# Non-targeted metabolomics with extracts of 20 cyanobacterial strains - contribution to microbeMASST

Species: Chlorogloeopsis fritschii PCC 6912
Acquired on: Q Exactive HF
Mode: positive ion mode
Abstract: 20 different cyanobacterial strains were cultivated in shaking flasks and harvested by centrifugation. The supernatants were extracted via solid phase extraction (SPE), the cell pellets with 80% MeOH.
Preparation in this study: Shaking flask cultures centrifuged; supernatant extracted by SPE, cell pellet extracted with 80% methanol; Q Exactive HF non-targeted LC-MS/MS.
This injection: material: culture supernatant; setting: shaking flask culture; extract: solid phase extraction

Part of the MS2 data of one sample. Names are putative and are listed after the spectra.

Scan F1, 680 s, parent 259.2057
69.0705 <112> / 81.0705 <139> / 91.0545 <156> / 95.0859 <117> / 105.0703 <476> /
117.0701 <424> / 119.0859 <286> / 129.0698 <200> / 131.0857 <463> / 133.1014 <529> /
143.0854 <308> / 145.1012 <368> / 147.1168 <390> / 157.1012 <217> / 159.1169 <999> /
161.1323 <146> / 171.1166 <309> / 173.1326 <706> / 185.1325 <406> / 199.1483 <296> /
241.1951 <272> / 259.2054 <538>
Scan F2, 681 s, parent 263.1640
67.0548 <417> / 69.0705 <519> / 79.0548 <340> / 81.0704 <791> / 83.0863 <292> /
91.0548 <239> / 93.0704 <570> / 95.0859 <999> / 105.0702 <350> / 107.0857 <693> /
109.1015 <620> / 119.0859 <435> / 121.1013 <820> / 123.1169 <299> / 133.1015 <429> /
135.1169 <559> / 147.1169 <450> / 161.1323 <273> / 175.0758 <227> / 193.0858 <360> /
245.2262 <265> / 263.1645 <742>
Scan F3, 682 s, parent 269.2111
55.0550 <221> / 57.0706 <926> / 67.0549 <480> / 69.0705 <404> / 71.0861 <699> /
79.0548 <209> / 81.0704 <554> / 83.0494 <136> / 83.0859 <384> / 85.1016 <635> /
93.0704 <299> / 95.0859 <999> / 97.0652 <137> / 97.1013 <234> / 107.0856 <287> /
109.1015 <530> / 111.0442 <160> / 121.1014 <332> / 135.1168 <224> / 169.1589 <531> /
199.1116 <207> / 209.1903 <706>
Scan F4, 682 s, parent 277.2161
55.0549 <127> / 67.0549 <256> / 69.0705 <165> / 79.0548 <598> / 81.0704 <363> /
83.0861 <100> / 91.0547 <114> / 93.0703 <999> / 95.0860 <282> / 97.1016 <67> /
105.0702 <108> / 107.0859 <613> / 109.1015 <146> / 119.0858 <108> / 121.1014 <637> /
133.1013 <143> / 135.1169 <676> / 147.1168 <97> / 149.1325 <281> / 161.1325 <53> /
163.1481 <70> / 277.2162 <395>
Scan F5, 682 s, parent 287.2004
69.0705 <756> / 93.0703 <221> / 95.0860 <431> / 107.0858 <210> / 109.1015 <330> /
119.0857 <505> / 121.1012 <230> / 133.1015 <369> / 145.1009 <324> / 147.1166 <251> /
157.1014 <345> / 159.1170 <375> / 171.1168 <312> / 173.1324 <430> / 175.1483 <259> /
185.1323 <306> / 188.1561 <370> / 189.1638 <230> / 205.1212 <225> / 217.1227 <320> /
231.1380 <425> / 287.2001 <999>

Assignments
F1 (259.2057): The ion is C18H27O+. Confidence 1.00.
Assigned peaks: 69.0705 C5H9+ | 81.0705 C6H9+ | 91.0545 C7H7+ | 95.0859 C7H11+ | 105.0703 C8H9+ | 117.0701 C9H9+ | 119.0859 C9H11+ | 129.0698 C10H9+ | 131.0857 C10H11+ | 133.1014 C10H13+ | 143.0854 C11H11+ | 145.1012 C11H13+ | 147.1168 C11H15+ | 157.1012 C12H13+ | 159.1169 C12H15+ | 161.1323 C12H17+ (C6H10O lost) | 171.1166 C13H15+ (C5H12O lost) | 173.1326 C13H17+ (C5H10O lost) | 185.1325 C14H17+ (C4H10O lost) | 199.1483 C15H19+ (C3H8O lost) | 241.1951 C18H25+ (H2O lost) | 259.2054 C18H27O+ (precursor)
F2 (263.1640): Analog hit: 2-Methyl-6-methylidene-9-propan-2-yl-11-oxatricyclo[6.2.1.01,5]undecan-8-ol | C=C1CC2(O)OC3(CC2C(C)C)C(C)CCC13 | [M+H-H2O]+ | delta +43.9898 | +CO2. That gives C16H23O3+. Treat the relationship as a lead only.
Assigned peaks: 67.0548 C5H7+ | 69.0705 C5H9+ | 79.0548 C6H7+ | 81.0704 C6H9+ | 83.0863 C6H11+ | 91.0548 C7H7+ | 93.0704 C7H9+ | 95.0859 C7H11+ | 105.0702 C8H9+ | 107.0857 C8H11+ | 109.1015 C8H13+ | 119.0859 C9H11+ | 121.1013 C9H13+ | 123.1169 C9H15+ | 133.1015 C10H13+ | 135.1169 C10H15+ | 147.1169 C11H15+ | 161.1323 C12H17+ | 175.0758 C11H11O2+ (C5H12O lost) | 193.0858 C11H13O3+ (C5H10 lost) | 263.1645 C16H23O3+ (precursor)
F3 (269.2111): The ion is C16H29O3+.
Assigned peaks: 55.0550 C4H7+ | 57.0706 C4H9+ | 67.0549 C5H7+ | 69.0705 C5H9+ | 71.0861 C5H11+ | 79.0548 C6H7+ | 81.0704 C6H9+ | 83.0494 C5H7O+ | 83.0859 C6H11+ | 85.1016 C6H13+ | 93.0704 C7H9+ | 95.0859 C7H11+ | 97.0652 C6H9O+ | 97.1013 C7H13+ | 107.0856 C8H11+ | 109.1015 C8H13+ | 111.0442 C6H7O2+ | 121.1014 C9H13+ | 135.1168 C10H15+ | 169.1589 C11H21O+ | 209.1903 C14H25O+ (C2H4O2 lost)
F4 (277.2161): The ion is C18H29O2+.
Assigned peaks: 55.0549 C4H7+ | 67.0549 C5H7+ | 69.0705 C5H9+ | 79.0548 C6H7+ | 81.0704 C6H9+ | 83.0861 C6H11+ | 91.0547 C7H7+ | 93.0703 C7H9+ | 95.0860 C7H11+ | 97.1016 C7H13+ | 105.0702 C8H9+ | 107.0859 C8H11+ | 109.1015 C8H13+ | 119.0858 C9H11+ | 121.1014 C9H13+ | 133.1013 C10H13+ | 135.1169 C10H15+ | 147.1168 C11H15+ | 149.1325 C11H17+ | 161.1325 C12H17+ | 163.1481 C12H19+ | 277.2162 C18H29O2+ (precursor)
F5 (287.2004): The ion is C19H27O2+. Confidence 1.00.
Assigned peaks: 69.0705 C5H9+ | 93.0703 C7H9+ | 95.0860 C7H11+ | 107.0858 C8H11+ | 109.1015 C8H13+ | 119.0857 C9H11+ | 121.1012 C9H13+ | 133.1015 C10H13+ | 145.1009 C11H13+ | 147.1166 C11H15+ | 157.1014 C12H13+ | 159.1170 C12H15+ | 171.1168 C13H15+ | 173.1324 C13H17+ | 175.1483 C13H19+ | 185.1323 C14H17+ | 188.1561 C14H20+• | 189.1638 C14H21+ (C5H6O2 lost) | 217.1227 C14H17O2+ (C5H10 lost) | 231.1380 C15H19O2+ (C4H8 lost) | 287.2001 C19H27O2+ (precursor)
